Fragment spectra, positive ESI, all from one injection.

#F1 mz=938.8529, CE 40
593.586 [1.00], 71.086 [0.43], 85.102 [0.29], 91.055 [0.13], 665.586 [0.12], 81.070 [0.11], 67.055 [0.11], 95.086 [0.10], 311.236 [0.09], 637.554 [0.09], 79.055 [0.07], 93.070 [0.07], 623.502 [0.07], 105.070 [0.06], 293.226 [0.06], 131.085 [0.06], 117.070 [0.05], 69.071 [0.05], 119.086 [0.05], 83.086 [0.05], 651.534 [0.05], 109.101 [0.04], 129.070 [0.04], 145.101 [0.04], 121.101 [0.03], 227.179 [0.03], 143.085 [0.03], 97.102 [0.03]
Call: Ion formula C61H112NO5+; adduct and structure open. Another ion of the same compound would help confirm this. Confidence 0.92. Retention 16.8 min.
Peak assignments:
67.055 = C5H7+
69.071 = C5H9+
71.086 = C5H11+
79.055 = C6H7+
81.070 = C6H9+
83.086 = C6H11+
85.102 = C6H13+
91.055 = C7H7+
93.070 = C7H9+
95.086 = C7H11+
105.070 = C8H9+
109.101 = C8H13+
117.070 = C9H9+
119.086 = C9H11+
131.085 = C10H11+
293.226 = C22H29+
311.236 = C22H31O+
593.586 = C39H77O3+
637.554 = C43H73O3+
665.586 = C45H77O3+

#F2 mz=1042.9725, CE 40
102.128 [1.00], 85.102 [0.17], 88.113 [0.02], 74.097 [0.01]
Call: Ion formula C67H128NO6+; adduct and structure open. Likely class: Glycerolipids. Confidence 0.90. Retention 16.8 min.
Peak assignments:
85.102 = C6H13+

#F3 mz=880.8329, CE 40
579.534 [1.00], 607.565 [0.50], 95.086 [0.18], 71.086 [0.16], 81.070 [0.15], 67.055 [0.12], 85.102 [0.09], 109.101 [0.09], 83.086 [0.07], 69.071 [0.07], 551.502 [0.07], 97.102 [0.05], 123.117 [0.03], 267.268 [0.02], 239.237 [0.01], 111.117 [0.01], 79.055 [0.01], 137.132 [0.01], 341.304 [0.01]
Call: triacylglycerol; TG 52:0; C55H106O6; [M+NH4]+. Retention 16.9 min.
Peak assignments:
67.055 = C5H7+
69.071 = C5H9+
71.086 = C5H11+
81.070 = C6H9+
83.086 = C6H11+
85.102 = C6H13+
95.086 = C7H11+
97.102 = C7H13+
109.101 = C8H13+
551.502 = C35H67O4+
579.534 = C37H71O4+
607.565 = C39H75O4+

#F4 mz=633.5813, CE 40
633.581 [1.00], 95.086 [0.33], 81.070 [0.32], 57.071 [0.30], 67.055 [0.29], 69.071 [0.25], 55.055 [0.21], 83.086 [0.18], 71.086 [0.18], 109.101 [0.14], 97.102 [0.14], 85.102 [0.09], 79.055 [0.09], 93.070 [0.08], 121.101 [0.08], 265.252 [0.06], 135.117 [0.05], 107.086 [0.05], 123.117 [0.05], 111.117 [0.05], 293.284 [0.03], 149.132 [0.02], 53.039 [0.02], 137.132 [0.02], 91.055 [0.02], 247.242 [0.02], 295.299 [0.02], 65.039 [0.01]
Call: Ion formula probably C41H77O4+. Retention 16.9 min.
Peak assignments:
53.039 = C4H5+
55.055 = C4H7+
57.071 = C4H9+
65.039 = C5H5+
67.055 = C5H7+
69.071 = C5H9+
71.086 = C5H11+
79.055 = C6H7+
81.070 = C6H9+
83.086 = C6H11+
85.102 = C6H13+
91.055 = C7H7+
93.070 = C7H9+
95.086 = C7H11+
97.102 = C7H13+
107.086 = C8H11+
109.101 = C8H13+
111.117 = C8H15+
121.101 = C9H13+
123.117 = C9H15+
135.117 = C10H15+
137.132 = C10H17+
149.132 = C11H17+
247.242 = C18H31+
265.252 = C18H33O+
293.284 = C20H37O+
295.299 = C20H39O+
633.581 = C41H77O4+ precursor

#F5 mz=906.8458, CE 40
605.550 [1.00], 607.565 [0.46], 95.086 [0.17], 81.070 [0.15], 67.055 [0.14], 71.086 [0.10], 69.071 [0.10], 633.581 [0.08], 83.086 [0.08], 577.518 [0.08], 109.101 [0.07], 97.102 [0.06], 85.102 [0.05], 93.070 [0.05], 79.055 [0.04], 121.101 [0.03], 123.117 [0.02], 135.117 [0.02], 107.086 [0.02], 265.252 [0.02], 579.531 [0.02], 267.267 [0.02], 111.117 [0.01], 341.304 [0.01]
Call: Level 3: TG 54:1 | C57H108O6 | [M+NH4]+. Retention 16.9 min.
Peak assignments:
67.055 = C5H7+
69.071 = C5H9+
71.086 = C5H11+
81.070 = C6H9+
83.086 = C6H11+
85.102 = C6H13+
93.070 = C7H9+
95.086 = C7H11+
97.102 = C7H13+
109.101 = C8H13+
577.518 = C37H69O4+
605.550 = C39H73O4+
607.565 = C39H75O4+
633.581 = C41H77O4+

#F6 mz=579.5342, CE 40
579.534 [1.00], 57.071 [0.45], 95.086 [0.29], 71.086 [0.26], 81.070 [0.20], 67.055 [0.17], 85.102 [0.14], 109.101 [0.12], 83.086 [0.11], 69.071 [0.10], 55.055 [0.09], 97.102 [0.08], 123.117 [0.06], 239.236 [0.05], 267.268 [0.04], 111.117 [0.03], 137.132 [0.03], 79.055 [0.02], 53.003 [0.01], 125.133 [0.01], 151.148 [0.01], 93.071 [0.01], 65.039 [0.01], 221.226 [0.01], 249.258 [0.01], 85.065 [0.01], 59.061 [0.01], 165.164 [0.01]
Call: Ion formula C37H71O4+; adduct and structure open. Likely class: Glycerolipids. Confidence 1.00. Retention 16.9 min.
Peak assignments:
55.055 = C4H7+
57.071 = C4H9+
67.055 = C5H7+
69.071 = C5H9+
71.086 = C5H11+
81.070 = C6H9+
83.086 = C6H11+
85.102 = C6H13+
95.086 = C7H11+
97.102 = C7H13+
109.101 = C8H13+
111.117 = C8H15+
123.117 = C9H15+
137.132 = C10H17+
239.236 = C16H31O+
267.268 = C18H35O+
579.534 = C37H71O4+ precursor

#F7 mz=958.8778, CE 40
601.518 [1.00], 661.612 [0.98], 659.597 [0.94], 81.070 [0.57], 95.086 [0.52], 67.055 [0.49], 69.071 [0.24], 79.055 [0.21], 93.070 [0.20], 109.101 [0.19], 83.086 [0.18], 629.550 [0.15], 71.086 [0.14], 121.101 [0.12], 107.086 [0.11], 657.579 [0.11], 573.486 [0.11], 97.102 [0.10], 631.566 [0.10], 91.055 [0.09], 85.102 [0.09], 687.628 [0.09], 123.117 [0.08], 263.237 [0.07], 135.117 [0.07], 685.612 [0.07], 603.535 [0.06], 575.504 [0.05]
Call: Level 3: TG 58:3 | C61H112O6 | [M+NH4]+. Sum composition; the individual chains are not resolved. Retention 16.9 min.
Peak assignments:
67.055 = C5H7+
69.071 = C5H9+
71.086 = C5H11+
79.055 = C6H7+
81.070 = C6H9+
83.086 = C6H11+
85.102 = C6H13+
91.055 = C7H7+
93.070 = C7H9+
95.086 = C7H11+
97.102 = C7H13+
107.086 = C8H11+
109.101 = C8H13+
121.101 = C9H13+
123.117 = C9H15+
135.117 = C10H15+
263.237 = C18H31O+
573.486 = C37H65O4+
575.504 = C37H67O4+
601.518 = C39H69O4+
603.535 = C39H71O4+
629.550 = C41H73O4+
631.566 = C41H75O4+
659.597 = C43H79O4+
661.612 = C43H81O4+
685.612 = C45H81O4+
687.628 = C45H83O4+

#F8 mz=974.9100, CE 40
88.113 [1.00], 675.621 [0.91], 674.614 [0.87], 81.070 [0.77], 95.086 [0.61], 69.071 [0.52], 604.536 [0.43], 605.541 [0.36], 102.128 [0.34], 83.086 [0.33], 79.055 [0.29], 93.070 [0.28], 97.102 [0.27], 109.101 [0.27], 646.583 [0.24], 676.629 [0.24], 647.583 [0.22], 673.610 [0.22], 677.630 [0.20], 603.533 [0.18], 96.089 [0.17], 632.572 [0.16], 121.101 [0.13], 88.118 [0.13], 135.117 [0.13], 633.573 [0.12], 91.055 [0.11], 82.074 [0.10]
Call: Ion formula C62H120NO6+; adduct and structure open. Likely class: Glycerolipids. Confidence 0.99. Retention 16.9 min.
Peak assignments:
69.071 = C5H9+
79.055 = C6H7+
81.070 = C6H9+
83.086 = C6H11+
91.055 = C7H7+
93.070 = C7H9+
95.086 = C7H11+
97.102 = C7H13+
109.101 = C8H13+
121.101 = C9H13+
135.117 = C10H15+
604.536 = C38H70NO4+
605.541 = C38H71NO4+•
632.572 = C41H76O4+•
633.573 = C40H75NO4+•
646.583 = C41H76NO4+
647.583 = C41H77NO4+•
674.614 = C43H80NO4+
675.621 = C43H81NO4+•
676.629 = C43H82NO4+

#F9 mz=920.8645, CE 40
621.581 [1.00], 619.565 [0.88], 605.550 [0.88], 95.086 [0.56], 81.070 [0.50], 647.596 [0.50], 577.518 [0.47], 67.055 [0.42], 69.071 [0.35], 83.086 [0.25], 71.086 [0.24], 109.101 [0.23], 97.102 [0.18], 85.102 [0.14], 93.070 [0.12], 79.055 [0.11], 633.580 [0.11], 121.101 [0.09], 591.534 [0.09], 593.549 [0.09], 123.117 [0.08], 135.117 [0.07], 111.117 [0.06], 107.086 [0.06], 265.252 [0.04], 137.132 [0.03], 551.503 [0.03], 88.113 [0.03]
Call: Level 3: TG 55:1 | C58H110O6 | [M+NH4]+. Sum composition; the individual chains are not resolved. Retention 16.9 min.
Peak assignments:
67.055 = C5H7+
69.071 = C5H9+
71.086 = C5H11+
79.055 = C6H7+
81.070 = C6H9+
83.086 = C6H11+
85.102 = C6H13+
93.070 = C7H9+
95.086 = C7H11+
97.102 = C7H13+
107.086 = C8H11+
109.101 = C8H13+
111.117 = C8H15+
121.101 = C9H13+
123.117 = C9H15+
135.117 = C10H15+
577.518 = C37H69O4+
591.534 = C38H71O4+
593.549 = C38H73O4+
605.550 = C39H73O4+
619.565 = C40H75O4+
621.581 = C40H77O4+
633.580 = C41H77O4+
647.596 = C42H79O4+

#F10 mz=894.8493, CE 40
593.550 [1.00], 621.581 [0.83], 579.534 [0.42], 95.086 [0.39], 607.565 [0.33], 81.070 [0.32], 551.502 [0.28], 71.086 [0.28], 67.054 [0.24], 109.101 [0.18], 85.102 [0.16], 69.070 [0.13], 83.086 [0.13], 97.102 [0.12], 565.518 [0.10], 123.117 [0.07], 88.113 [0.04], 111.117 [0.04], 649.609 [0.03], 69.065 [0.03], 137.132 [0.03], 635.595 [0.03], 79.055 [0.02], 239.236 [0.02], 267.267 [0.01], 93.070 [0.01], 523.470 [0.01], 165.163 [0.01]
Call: [M+NH4]+ of TG 53:0, C56H108O6 (rule-based lipid annotation). Retention 16.9 min.
Peak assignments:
67.054 = C5H7+
69.070 = C5H9+
71.086 = C5H11+
81.070 = C6H9+
83.086 = C6H11+
85.102 = C6H13+
95.086 = C7H11+
97.102 = C7H13+
109.101 = C8H13+
123.117 = C9H15+
551.502 = C35H67O4+
565.518 = C36H69O4+
579.534 = C37H71O4+
593.550 = C38H73O4+
607.565 = C39H75O4+
621.581 = C40H77O4+

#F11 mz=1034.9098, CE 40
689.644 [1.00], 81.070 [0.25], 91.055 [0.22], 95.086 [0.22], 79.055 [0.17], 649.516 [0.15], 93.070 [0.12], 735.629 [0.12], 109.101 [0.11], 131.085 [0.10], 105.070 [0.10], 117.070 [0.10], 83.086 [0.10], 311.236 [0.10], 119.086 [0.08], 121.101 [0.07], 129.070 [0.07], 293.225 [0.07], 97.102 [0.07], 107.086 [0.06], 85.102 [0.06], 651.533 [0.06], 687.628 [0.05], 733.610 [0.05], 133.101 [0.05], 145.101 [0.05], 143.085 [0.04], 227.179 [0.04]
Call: Ion formula probably C67H120NO6+. Retention 16.9 min.
Peak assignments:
79.055 = C6H7+
81.070 = C6H9+
83.086 = C6H11+
85.102 = C6H13+
91.055 = C7H7+
93.070 = C7H9+
95.086 = C7H11+
97.102 = C7H13+
105.070 = C8H9+
107.086 = C8H11+
109.101 = C8H13+
117.070 = C9H9+
119.086 = C9H11+
121.101 = C9H13+
129.070 = C10H9+
131.085 = C10H11+
133.101 = C10H13+
145.101 = C11H13+
227.179 = C17H23+
311.236 = C22H31O+
651.533 = C43H71O4+
687.628 = C45H83O4+
689.644 = C45H85O4+
735.629 = C49H83O4+

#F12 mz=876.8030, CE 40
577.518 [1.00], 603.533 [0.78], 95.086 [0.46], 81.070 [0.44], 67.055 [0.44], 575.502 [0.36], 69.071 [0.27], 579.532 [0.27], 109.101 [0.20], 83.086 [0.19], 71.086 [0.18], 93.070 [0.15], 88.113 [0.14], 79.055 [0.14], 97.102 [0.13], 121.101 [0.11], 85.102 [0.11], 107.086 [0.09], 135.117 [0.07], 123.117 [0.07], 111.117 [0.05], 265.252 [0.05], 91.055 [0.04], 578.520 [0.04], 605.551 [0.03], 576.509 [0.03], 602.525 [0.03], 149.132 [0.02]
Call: Ion formula C55H106NO6+; adduct and structure open. Likely class: Glycerolipids. Confidence 1.00. Retention 17.0 min.
Peak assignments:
67.055 = C5H7+
69.071 = C5H9+
71.086 = C5H11+
79.055 = C6H7+
81.070 = C6H9+
83.086 = C6H11+
85.102 = C6H13+
91.055 = C7H7+
93.070 = C7H9+
95.086 = C7H11+
97.102 = C7H13+
107.086 = C8H11+
109.101 = C8H13+
111.117 = C8H15+
121.101 = C9H13+
123.117 = C9H15+
135.117 = C10H15+
265.252 = C18H33O+
575.502 = C37H67O4+
577.518 = C37H69O4+
603.533 = C39H71O4+

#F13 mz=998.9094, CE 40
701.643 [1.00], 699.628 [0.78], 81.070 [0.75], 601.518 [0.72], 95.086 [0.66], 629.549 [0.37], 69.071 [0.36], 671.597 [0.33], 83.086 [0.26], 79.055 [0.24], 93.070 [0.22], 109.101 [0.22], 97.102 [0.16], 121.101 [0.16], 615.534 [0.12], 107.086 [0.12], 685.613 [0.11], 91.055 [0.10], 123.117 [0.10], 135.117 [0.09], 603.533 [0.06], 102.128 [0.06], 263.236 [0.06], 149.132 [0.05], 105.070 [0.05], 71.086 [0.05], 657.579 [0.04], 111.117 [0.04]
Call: Level 3: TG 61:4 | C64H116O6 | [M+NH4]+. Retention 17.0 min.
Peak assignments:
69.071 = C5H9+
71.086 = C5H11+
79.055 = C6H7+
81.070 = C6H9+
83.086 = C6H11+
91.055 = C7H7+
93.070 = C7H9+
95.086 = C7H11+
97.102 = C7H13+
102.128 = C6H16N+
105.070 = C8H9+
107.086 = C8H11+
109.101 = C8H13+
111.117 = C8H15+
121.101 = C9H13+
123.117 = C9H15+
135.117 = C10H15+
149.132 = C11H17+
263.236 = C18H31O+
601.518 = C39H69O4+
603.533 = C39H71O4+
615.534 = C40H71O4+
629.549 = C41H73O4+
671.597 = C44H79O4+
685.613 = C45H81O4+
699.628 = C46H83O4+
701.643 = C46H85O4+

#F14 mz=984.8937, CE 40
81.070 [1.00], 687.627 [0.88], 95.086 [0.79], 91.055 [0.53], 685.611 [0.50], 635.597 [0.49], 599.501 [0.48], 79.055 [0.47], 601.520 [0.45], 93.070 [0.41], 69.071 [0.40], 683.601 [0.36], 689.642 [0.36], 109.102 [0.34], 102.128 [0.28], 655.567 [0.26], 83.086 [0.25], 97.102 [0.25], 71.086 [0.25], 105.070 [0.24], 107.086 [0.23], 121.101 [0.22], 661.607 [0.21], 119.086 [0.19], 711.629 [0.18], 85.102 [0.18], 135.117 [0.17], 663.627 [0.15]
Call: Ion formula C63H118NO6+; adduct and structure open. Likely class: Glycerolipids. Confidence 0.99. Retention 17.0 min.
Peak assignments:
69.071 = C5H9+
71.086 = C5H11+
79.055 = C6H7+
81.070 = C6H9+
83.086 = C6H11+
85.102 = C6H13+
91.055 = C7H7+
93.070 = C7H9+
95.086 = C7H11+
97.102 = C7H13+
105.070 = C8H9+
107.086 = C8H11+
109.102 = C8H13+
119.086 = C9H11+
121.101 = C9H13+
135.117 = C10H15+
601.520 = C39H69O4+
635.597 = C41H79O4+
655.567 = C43H75O4+
663.627 = C43H83O4+
683.601 = C45H79O4+
685.611 = C45H81O4+
687.627 = C45H83O4+
689.642 = C45H85O4+
711.629 = C47H83O4+

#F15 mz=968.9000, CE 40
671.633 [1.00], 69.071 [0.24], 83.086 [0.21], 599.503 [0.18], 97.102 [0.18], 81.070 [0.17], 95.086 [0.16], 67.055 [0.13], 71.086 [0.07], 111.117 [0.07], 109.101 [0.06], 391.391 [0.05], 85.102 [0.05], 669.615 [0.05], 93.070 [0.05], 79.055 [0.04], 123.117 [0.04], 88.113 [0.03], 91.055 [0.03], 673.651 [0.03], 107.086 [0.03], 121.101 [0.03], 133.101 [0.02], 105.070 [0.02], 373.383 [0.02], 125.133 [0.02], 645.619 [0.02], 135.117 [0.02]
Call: Ion formula probably C63H118NO5+. Another ion of the same compound would help confirm this. Confidence 0.64. Retention 17.0 min.
Peak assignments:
67.055 = C5H7+
69.071 = C5H9+
71.086 = C5H11+
79.055 = C6H7+
81.070 = C6H9+
83.086 = C6H11+
85.102 = C6H13+
93.070 = C7H9+
95.086 = C7H11+
97.102 = C7H13+
109.101 = C8H13+
111.117 = C8H15+
599.503 = C39H67O4+
671.633 = C45H83O3+

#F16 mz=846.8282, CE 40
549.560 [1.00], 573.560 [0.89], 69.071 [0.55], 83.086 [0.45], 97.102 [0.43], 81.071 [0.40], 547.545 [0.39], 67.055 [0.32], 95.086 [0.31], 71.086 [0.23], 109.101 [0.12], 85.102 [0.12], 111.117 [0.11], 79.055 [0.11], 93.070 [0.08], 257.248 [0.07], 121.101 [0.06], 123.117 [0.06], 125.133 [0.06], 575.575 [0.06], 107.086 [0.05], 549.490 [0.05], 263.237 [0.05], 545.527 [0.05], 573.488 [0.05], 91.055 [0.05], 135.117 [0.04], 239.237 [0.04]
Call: Ion formula C55H108NO4+; adduct and structure open. Another ion of the same compound would help confirm this. Confidence 0.91. Retention 17.0 min.
Peak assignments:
67.055 = C5H7+
69.071 = C5H9+
71.086 = C5H11+
79.055 = C6H7+
81.071 = C6H9+
83.086 = C6H11+
85.102 = C6H13+
91.055 = C7H7+
93.070 = C7H9+
95.086 = C7H11+
97.102 = C7H13+
107.086 = C8H11+
109.101 = C8H13+
111.117 = C8H15+
121.101 = C9H13+
123.117 = C9H15+
125.133 = C9H17+
135.117 = C10H15+
239.237 = C16H31O+
257.248 = C16H33O2+
263.237 = C18H31O+
547.545 = C37H71O2+
549.490 = C35H65O4+
549.560 = C37H73O2+
573.560 = C39H73O2+
575.575 = C39H75O2+

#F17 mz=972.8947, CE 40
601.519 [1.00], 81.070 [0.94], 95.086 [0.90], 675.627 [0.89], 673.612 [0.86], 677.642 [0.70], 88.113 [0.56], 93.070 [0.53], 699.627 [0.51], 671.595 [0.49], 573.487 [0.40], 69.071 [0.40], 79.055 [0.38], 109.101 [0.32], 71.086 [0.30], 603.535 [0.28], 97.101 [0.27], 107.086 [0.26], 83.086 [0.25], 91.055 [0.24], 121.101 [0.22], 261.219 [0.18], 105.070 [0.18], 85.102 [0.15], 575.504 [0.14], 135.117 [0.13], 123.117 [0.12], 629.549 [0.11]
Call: Ion formula C62H118NO6+; adduct and structure open. Likely class: Glycerolipids. Confidence 0.99. Retention 17.1 min.
Peak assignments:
69.071 = C5H9+
71.086 = C5H11+
79.055 = C6H7+
81.070 = C6H9+
83.086 = C6H11+
85.102 = C6H13+
91.055 = C7H7+
93.070 = C7H9+
95.086 = C7H11+
97.101 = C7H13+
105.070 = C8H9+
107.086 = C8H11+
109.101 = C8H13+
121.101 = C9H13+
123.117 = C9H15+
135.117 = C10H15+
573.487 = C37H65O4+
575.504 = C37H67O4+
601.519 = C39H69O4+
603.535 = C39H71O4+
629.549 = C41H73O4+
673.612 = C44H81O4+
675.627 = C44H83O4+
677.642 = C44H85O4+
699.627 = C46H83O4+

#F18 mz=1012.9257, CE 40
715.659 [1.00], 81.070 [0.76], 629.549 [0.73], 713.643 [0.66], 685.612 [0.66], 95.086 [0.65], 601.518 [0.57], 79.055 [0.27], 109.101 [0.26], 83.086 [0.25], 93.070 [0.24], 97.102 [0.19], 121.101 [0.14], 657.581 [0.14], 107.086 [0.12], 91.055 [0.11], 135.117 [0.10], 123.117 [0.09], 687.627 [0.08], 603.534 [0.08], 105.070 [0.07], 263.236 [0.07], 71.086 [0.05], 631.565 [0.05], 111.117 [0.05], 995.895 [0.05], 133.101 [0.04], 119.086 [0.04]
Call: triacylglycerol; TG 62:4; C65H118O6; [M+NH4]+. Sum composition; the individual chains are not resolved. Retention 17.1 min.
Peak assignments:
71.086 = C5H11+
79.055 = C6H7+
81.070 = C6H9+
83.086 = C6H11+
91.055 = C7H7+
93.070 = C7H9+
95.086 = C7H11+
97.102 = C7H13+
105.070 = C8H9+
107.086 = C8H11+
109.101 = C8H13+
111.117 = C8H15+
119.086 = C9H11+
121.101 = C9H13+
123.117 = C9H15+
133.101 = C10H13+
135.117 = C10H15+
263.236 = C18H31O+
601.518 = C39H69O4+
603.534 = C39H71O4+
629.549 = C41H73O4+
631.565 = C41H75O4+
657.581 = C43H77O4+
685.612 = C45H81O4+
687.627 = C45H83O4+
713.643 = C47H85O4+
715.659 = C47H87O4+

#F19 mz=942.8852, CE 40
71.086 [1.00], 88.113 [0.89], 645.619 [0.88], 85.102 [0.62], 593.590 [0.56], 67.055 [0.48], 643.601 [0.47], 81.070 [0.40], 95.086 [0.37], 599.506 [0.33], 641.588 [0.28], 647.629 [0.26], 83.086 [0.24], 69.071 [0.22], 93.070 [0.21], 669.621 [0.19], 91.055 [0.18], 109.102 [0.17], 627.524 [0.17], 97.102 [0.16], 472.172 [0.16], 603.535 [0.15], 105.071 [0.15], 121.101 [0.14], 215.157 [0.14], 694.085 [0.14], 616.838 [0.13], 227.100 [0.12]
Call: Ion formula C61H116NO5+; adduct and structure open. Another ion of the same compound would help confirm this. Confidence 0.91. Retention 17.1 min.
Peak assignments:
67.055 = C5H7+
69.071 = C5H9+
71.086 = C5H11+
81.070 = C6H9+
83.086 = C6H11+
85.102 = C6H13+
88.113 = C5H14N+
91.055 = C7H7+
93.070 = C7H9+
95.086 = C7H11+
97.102 = C7H13+
105.071 = C8H9+
109.102 = C8H13+
121.101 = C9H13+
593.590 = C39H77O3+
603.535 = C39H71O4+
641.588 = C43H77O3+
643.601 = C43H79O3+
645.619 = C43H81O3+
669.621 = C45H81O3+

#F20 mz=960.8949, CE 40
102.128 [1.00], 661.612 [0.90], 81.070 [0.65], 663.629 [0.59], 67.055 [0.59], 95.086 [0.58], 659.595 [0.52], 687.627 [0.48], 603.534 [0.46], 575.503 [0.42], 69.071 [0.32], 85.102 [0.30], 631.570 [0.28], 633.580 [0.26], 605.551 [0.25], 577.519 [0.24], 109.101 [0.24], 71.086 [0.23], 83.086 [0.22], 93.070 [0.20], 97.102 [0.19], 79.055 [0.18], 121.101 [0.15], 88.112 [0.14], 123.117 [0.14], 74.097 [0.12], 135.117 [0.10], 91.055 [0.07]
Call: Ion formula C61H118NO6+; adduct and structure open. Likely class: Glycerolipids. Confidence 0.99. Retention 17.2 min.
Peak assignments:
67.055 = C5H7+
69.071 = C5H9+
71.086 = C5H11+
79.055 = C6H7+
81.070 = C6H9+
83.086 = C6H11+
85.102 = C6H13+
91.055 = C7H7+
93.070 = C7H9+
95.086 = C7H11+
97.102 = C7H13+
109.101 = C8H13+
121.101 = C9H13+
123.117 = C9H15+
135.117 = C10H15+
575.503 = C37H67O4+
577.519 = C37H69O4+
603.534 = C39H71O4+
605.551 = C39H73O4+
631.570 = C41H75O4+
659.595 = C43H79O4+
661.612 = C43H81O4+
663.629 = C43H83O4+
687.627 = C45H83O4+

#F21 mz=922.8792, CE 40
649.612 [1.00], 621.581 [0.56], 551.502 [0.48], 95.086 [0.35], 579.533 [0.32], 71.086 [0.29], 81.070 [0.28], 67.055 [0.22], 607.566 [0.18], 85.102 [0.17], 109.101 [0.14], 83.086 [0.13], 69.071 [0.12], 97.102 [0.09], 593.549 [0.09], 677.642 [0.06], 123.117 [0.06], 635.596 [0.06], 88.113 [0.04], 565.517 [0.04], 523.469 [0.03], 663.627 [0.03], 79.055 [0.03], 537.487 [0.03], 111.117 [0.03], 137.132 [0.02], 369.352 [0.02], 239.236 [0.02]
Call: Lipid: TG 55:0 (C58H112O6, [M+NH4]+). Only the total of carbons and double bonds is known. Retention 17.2 min.
Peak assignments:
67.055 = C5H7+
69.071 = C5H9+
71.086 = C5H11+
81.070 = C6H9+
83.086 = C6H11+
85.102 = C6H13+
95.086 = C7H11+
97.102 = C7H13+
109.101 = C8H13+
123.117 = C9H15+
551.502 = C35H67O4+
579.533 = C37H71O4+
593.549 = C38H73O4+
607.566 = C39H75O4+
621.581 = C40H77O4+
635.596 = C41H79O4+
649.612 = C42H81O4+
677.642 = C44H85O4+

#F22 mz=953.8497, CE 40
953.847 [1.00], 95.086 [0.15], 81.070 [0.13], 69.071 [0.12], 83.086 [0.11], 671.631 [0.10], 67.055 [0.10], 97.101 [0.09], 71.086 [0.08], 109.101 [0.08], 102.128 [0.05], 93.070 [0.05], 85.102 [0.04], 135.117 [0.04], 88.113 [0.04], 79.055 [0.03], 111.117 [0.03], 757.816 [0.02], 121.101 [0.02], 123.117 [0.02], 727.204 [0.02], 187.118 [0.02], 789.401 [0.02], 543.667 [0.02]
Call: Ion formula probably C60H114NaO6+. Retention 17.2 min.
Peak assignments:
67.055 = C5H7+
69.071 = C5H9+
71.086 = C5H11+
79.055 = C6H7+
81.070 = C6H9+
83.086 = C6H11+
85.102 = C6H13+
93.070 = C7H9+
95.086 = C7H11+
97.101 = C7H13+
109.101 = C8H13+
111.117 = C8H15+
121.101 = C9H13+
123.117 = C9H15+
135.117 = C10H15+
671.631 = C43H84NaO3+
757.816 = C53H105O+
953.847 = C60H114NaO6+ precursor

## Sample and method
Source: Mus musculus
MS platform: Thermo Q Exactive Plus Orbitrap
Study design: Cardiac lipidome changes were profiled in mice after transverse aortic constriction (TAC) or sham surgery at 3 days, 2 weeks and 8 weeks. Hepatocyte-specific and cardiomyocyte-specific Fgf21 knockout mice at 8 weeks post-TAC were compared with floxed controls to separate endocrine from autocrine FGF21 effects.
Genotype: Fgf21 floxed control (wild type)
Treatment: sham surgery (control)
Material: heart
Time: 2 weeks post-surgery
Method: positive ion mode, reversed phase C18
Study: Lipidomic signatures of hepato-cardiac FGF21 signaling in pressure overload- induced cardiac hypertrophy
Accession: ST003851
